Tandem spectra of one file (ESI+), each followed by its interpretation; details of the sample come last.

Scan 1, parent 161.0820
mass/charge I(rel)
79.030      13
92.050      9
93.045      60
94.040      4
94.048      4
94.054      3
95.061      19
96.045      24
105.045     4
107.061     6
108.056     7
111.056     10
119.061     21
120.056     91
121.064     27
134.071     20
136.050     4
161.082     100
Composition C8H9N4+; not identified further. Confidence 1.00. RT = 3 s.
Peak formulas, by exact mass: 79.030 = C4H3N2+ (C4H6N2 lost); 92.050 = C6H6N+ (C2H3N3 lost); 93.045 = C5H5N2+ (C3H4N2 lost); 94.040 = C4H4N3+ (C4H5N lost); 95.061 = C5H7N2+ (C3H2N2 lost); 105.045 = C6H5N2+ (C2H4N2 lost); 107.061 = C6H7N2+ (C2H2N2 lost); 108.056 = C5H6N3+ (C3H3N lost); 119.061 = C7H7N2+ (CH2N2 lost); 120.056 = C6H6N3+ (C2H3N lost); 134.071 = C7H8N3+ (HCN lost); 161.082 = precursor

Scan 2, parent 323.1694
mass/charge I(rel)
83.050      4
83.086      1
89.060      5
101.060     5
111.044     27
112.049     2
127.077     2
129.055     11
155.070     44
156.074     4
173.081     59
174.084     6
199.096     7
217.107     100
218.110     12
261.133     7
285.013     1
Composition C14H27O8+; not identified further. Likely class: Fatty Acyls. Confidence 0.98. RT = 3 s.
Peak formulas, by exact mass: 89.060 = C4H9O2+; 101.060 = C5H9O2+; 111.044 = C6H7O2+; 129.055 = C6H9O3+; 261.133 = C12H21O6+ (C2H6O2 lost)

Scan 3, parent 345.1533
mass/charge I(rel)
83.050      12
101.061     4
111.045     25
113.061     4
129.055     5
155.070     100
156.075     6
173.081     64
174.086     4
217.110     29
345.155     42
Composition C16H25O8+; not identified further. Confidence 0.99. RT = 5 s.
Peak formulas, by exact mass: 83.050 = C5H7O+; 101.061 = C5H9O2+; 111.045 = C6H7O2+; 129.055 = C6H9O3+; 345.155 = precursor

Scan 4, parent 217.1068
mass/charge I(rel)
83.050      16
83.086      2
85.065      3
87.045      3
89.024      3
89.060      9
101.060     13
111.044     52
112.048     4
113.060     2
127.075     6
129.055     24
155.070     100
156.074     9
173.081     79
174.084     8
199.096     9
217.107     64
Composition C10H17O5+; not identified further. Confidence 0.99. RT = 8 s.
Peak formulas, by exact mass: 83.050 = C5H7O+; 89.060 = C4H9O2+; 101.060 = C5H9O2+; 111.044 = C6H7O2+; 127.075 = C7H11O2+ (C3H6O3 lost); 129.055 = C6H9O3+ (C4H8O2 lost); 199.096 = C10H15O4+ (H2O lost)

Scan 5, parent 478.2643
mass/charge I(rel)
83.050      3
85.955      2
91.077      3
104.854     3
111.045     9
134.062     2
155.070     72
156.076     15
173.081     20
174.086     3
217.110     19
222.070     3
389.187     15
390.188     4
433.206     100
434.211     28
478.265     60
Unknown. RT = 12 s

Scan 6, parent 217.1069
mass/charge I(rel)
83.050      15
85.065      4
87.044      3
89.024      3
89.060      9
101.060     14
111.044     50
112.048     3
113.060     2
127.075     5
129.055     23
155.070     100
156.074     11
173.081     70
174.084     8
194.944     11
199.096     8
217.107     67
Composition C10H17O5+; not identified further. Confidence 0.99. RT = 14 s.
Peak formulas, by exact mass: 83.050 = C5H7O+; 89.060 = C4H9O2+; 101.060 = C5H9O2+; 111.044 = C6H7O2+; 127.075 = C7H11O2+ (C3H6O3 lost); 129.055 = C6H9O3+ (C4H8O2 lost); 199.096 = C10H15O4+ (H2O lost)

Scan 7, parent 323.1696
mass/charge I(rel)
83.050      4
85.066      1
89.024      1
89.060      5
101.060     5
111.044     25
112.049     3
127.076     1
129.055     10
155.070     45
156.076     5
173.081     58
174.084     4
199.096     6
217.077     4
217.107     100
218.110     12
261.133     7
Composition C14H27O8+; not identified further. Likely class: Fatty Acyls. Confidence 0.98. RT = 15 s.
Peak formulas, by exact mass: 89.060 = C4H9O2+; 101.060 = C5H9O2+; 111.044 = C6H7O2+; 129.055 = C6H9O3+; 261.133 = C12H21O6+ (C2H6O2 lost)

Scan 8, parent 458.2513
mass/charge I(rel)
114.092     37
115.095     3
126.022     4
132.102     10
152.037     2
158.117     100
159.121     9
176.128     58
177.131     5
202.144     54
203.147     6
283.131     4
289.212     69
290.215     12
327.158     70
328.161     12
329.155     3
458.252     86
Unknown. RT = 20 s

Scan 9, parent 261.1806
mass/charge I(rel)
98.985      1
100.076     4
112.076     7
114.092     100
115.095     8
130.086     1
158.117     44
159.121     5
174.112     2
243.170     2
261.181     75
C12H25N2O4+; most likely C12H24N2O4 as [M+H]+. No structure assigned. Confidence 0.97. RT = 23 s.
Peak formulas, by exact mass: 100.076 = C5H10NO+; 112.076 = C6H10NO+; 114.092 = C6H12NO+; 158.117 = C8H16NO2+; 261.181 = precursor
Chance of each structure for C12H24N2O4 [M+H]+: [O-][N+]1(CCOCCN2CCOCC2)CCOCC1 (in silico) (0.12); something else (0.88)

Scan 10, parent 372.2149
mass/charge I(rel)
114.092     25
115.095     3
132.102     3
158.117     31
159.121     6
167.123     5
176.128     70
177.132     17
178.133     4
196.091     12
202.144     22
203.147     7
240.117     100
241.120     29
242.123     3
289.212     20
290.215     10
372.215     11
No annotation. RT = 23 s

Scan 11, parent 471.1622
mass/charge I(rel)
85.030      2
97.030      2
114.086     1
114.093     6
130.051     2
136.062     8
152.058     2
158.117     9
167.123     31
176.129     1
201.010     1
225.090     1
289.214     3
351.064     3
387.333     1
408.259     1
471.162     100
Unknown. RT = 26 s

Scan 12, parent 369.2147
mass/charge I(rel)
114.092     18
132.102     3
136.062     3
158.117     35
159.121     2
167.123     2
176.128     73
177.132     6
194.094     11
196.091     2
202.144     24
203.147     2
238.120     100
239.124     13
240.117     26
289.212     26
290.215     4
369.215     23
Unassigned. RT = 29 s

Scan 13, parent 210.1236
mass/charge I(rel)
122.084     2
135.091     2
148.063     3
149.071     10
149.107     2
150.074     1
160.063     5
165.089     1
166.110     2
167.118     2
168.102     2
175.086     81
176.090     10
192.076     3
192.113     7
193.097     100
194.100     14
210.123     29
C10H16N3O2+; most likely C10H15N3O2 as [M+H]+. No structure assigned. Likely class: Benzene and substituted derivatives. Confidence 0.99. RT = 34 s.
Peak formulas, by exact mass: 149.071 = C8H9N2O+ (C2H7NO lost); 175.086 = C10H11N2O+ (H2O + NH3 lost); 192.113 = C10H14N3O+ (H2O lost); 193.097 = C10H13N2O2+ (NH3 lost); 210.123 = precursor

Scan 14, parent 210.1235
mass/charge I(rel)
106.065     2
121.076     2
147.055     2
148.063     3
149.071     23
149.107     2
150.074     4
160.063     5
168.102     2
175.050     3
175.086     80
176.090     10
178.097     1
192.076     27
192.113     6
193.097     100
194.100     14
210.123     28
C10H16N3O2+; most likely C10H15N3O2 as [M+H]+. No structure assigned. Likely class: Benzene and substituted derivatives. Confidence 0.98. RT = 39 s.
Peak formulas, by exact mass: 149.071 = C8H9N2O+ (C2H7NO lost); 175.086 = C10H11N2O+ (H2O + NH3 lost); 192.113 = C10H14N3O+ (H2O lost); 193.097 = C10H13N2O2+ (NH3 lost); 210.123 = precursor

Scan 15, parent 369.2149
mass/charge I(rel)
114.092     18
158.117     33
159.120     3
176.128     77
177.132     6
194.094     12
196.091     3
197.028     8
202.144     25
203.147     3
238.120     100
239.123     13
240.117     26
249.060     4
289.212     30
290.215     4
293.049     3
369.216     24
Unassigned. RT = 42 s

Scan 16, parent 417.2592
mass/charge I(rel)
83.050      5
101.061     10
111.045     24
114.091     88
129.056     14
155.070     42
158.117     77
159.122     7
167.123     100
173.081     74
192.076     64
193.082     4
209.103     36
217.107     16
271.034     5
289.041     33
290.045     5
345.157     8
No confident match or formula. RT = 43 s

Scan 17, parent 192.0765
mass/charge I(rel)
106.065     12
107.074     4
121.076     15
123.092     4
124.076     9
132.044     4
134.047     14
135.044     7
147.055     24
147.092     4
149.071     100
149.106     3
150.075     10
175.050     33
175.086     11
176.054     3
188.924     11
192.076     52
Composition C9H10N3O2+; not identified further. Confidence 1.00. RT = 44 s.
Peak formulas, by exact mass: 106.065 = C7H8N+ (C2H2N2O2 lost); 121.076 = C7H9N2+ (C2HNO2 lost); 124.076 = C7H10NO+ (C2N2O lost); 135.044 = C8H7O2+ (CH3N3 lost); 147.055 = C8H7N2O+ (CH3NO lost); 149.071 = C8H9N2O+ (HNCO lost); 175.050 = C9H7N2O2+ (NH3 lost); 192.076 = precursor

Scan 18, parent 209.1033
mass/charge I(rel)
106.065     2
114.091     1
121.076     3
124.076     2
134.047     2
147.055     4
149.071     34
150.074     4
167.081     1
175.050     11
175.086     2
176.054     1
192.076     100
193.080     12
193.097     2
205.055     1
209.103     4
Composition C9H13N4O2+; not identified further. Confidence 1.00. RT = 46 s.
Peak formulas, by exact mass: 149.071 = C8H9N2O+ (CH4N2O lost); 192.076 = C9H10N3O2+ (NH3 lost); 209.103 = precursor
Chance of each structure: [3-(carbamoylamino)-4-methylphenyl]urea, Cc1ccc(NC(N)=O)cc1NC(N)=O as [M+H]+ (0.19); [3-(carbamoylamino)-2-methylphenyl]urea, Cc1c(NC(N)=O)cccc1NC(N)=O as [M+H]+ (0.06); (3-isocyanato-4-methylphenyl)urea, Cc1ccc(NC(N)=O)cc1N=C=O as [M+NH4]+ (0.05); something else (0.70)

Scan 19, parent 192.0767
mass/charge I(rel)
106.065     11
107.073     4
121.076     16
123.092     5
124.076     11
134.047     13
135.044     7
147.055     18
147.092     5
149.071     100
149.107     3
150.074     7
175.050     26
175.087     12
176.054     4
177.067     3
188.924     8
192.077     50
Composition C9H10N3O2+; not identified further. Confidence 1.00. RT = 49 s.
Peak formulas, by exact mass: 106.065 = C7H8N+ (C2H2N2O2 lost); 121.076 = C7H9N2+ (C2HNO2 lost); 124.076 = C7H10NO+ (C2N2O lost); 135.044 = C8H7O2+ (CH3N3 lost); 147.055 = C8H7N2O+ (CH3NO lost); 149.071 = C8H9N2O+ (HNCO lost); 175.050 = C9H7N2O2+ (NH3 lost); 192.077 = precursor

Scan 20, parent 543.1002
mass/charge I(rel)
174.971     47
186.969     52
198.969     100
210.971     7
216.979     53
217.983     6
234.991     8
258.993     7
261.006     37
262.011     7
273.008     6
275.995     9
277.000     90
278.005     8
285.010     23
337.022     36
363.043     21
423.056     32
Not annotated. RT = 51 s

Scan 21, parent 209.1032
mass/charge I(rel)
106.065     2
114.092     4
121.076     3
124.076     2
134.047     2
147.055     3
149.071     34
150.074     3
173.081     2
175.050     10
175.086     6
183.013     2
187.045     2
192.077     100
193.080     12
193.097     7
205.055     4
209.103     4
Composition C9H13N4O2+; not identified further. Confidence 1.00. RT = 52 s.
Peak formulas, by exact mass: 149.071 = C8H9N2O+ (CH4N2O lost); 192.077 = C9H10N3O2+ (NH3 lost); 209.103 = precursor
Chance of each structure: [3-(carbamoylamino)-4-methylphenyl]urea, Cc1ccc(NC(N)=O)cc1NC(N)=O as [M+H]+ (0.19); [3-(carbamoylamino)-2-methylphenyl]urea, Cc1c(NC(N)=O)cccc1NC(N)=O as [M+H]+ (0.06); (3-isocyanato-4-methylphenyl)urea, Cc1ccc(NC(N)=O)cc1N=C=O as [M+NH4]+ (0.05); something else (0.70)

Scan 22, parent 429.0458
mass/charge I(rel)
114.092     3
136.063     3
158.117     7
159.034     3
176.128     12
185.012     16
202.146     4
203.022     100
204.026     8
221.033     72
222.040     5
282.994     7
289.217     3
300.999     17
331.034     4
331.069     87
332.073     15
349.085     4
Not annotated. RT = 54 s

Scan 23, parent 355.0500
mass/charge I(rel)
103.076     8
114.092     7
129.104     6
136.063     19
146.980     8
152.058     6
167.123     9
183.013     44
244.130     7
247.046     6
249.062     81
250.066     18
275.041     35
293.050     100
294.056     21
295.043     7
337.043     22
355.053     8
No confident match or formula. RT = 54 s

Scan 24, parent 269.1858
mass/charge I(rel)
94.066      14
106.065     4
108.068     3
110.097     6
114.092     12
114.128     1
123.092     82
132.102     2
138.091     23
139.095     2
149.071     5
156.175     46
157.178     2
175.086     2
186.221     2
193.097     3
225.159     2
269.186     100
Composition C14H25N2O3+; not identified further. Confidence 0.96. RT = 54 s.
Peak formulas, by exact mass: 94.066 = C6H8N+; 106.065 = C7H8N+; 110.097 = C7H12N+; 114.092 = C6H12NO+; 123.092 = C7H11N2+; 138.091 = C8H12NO+; 156.175 = C10H22N+; 269.186 = precursor

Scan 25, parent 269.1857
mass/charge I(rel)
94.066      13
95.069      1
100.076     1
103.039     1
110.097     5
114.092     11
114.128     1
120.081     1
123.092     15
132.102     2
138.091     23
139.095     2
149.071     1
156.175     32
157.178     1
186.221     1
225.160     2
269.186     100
Composition C14H25N2O3+; not identified further. Confidence 0.96. RT = 59 s.
Peak formulas, by exact mass: 94.066 = C6H8N+; 110.097 = C7H12N+; 114.092 = C6H12NO+; 123.092 = C7H11N2+; 132.102 = C6H14NO2+; 138.091 = C8H12NO+; 156.175 = C10H22N+; 225.160 = C12H21N2O2+ (C2H4O lost); 269.186 = precursor

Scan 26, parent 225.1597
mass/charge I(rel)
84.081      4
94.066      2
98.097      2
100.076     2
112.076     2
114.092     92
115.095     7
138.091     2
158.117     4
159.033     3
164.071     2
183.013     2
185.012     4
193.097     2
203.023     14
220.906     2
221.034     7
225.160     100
C12H21N2O2+; most likely C12H20N2O2 as [M+H]+. No structure assigned. Confidence 0.95. RT = 61 s.
Peak formulas, by exact mass: 84.081 = C5H10N+; 114.092 = C6H12NO+; 158.117 = C8H16NO2+ (C4H5N lost); 225.160 = precursor

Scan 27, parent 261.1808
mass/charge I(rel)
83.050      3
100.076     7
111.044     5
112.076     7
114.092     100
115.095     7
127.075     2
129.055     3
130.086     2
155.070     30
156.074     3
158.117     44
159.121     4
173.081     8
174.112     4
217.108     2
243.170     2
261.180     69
C12H25N2O4+; most likely C12H24N2O4 as [M+H]+. No structure assigned. Confidence 0.96. RT = 62 s.
Peak formulas, by exact mass: 100.076 = C5H10NO+; 111.044 = C6H7O2+; 112.076 = C6H10NO+; 114.092 = C6H12NO+; 158.117 = C8H16NO2+; 261.180 = precursor
Chance of each structure for C12H24N2O4 [M+H]+: [O-][N+]1(CCOCCN2CCOCC2)CCOCC1 (in silico) (0.12); something else (0.88)

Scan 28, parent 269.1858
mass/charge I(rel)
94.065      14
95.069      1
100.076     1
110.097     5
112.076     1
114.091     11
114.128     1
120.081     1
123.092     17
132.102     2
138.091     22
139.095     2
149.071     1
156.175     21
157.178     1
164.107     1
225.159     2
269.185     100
Composition C14H25N2O3+; not identified further. Confidence 0.96. RT = 65 s.
Peak formulas, by exact mass: 94.065 = C6H8N+; 100.076 = C5H10NO+; 110.097 = C7H12N+; 114.091 = C6H12NO+; 120.081 = C8H10N+; 123.092 = C7H11N2+; 132.102 = C6H14NO2+; 138.091 = C8H12NO+; 156.175 = C10H22N+; 164.107 = C10H14NO+; 225.159 = C12H21N2O2+ (C2H4O lost); 269.185 = precursor

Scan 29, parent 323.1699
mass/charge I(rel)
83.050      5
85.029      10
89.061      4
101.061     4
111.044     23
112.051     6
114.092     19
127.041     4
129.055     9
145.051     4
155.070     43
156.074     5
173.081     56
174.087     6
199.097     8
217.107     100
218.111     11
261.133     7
Composition C14H27O8+; not identified further. Likely class: Fatty Acyls. Confidence 0.98. RT = 65 s.
Peak formulas, by exact mass: 83.050 = C5H7O+; 85.029 = C4H5O2+; 89.061 = C4H9O2+; 101.061 = C5H9O2+; 111.044 = C6H7O2+; 127.041 = C6H7O3+; 129.055 = C6H9O3+; 261.133 = C12H21O6+ (C2H6O2 lost)

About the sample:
Organism or sample type: Homo sapiens
Acquired on: Q Exactive
Study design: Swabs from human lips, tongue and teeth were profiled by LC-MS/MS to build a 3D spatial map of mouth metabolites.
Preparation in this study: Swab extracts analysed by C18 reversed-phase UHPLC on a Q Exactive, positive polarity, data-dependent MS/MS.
Method: C18 RP-UHPLC, Q Exactive, positive mode
Material: mouth swab
Title: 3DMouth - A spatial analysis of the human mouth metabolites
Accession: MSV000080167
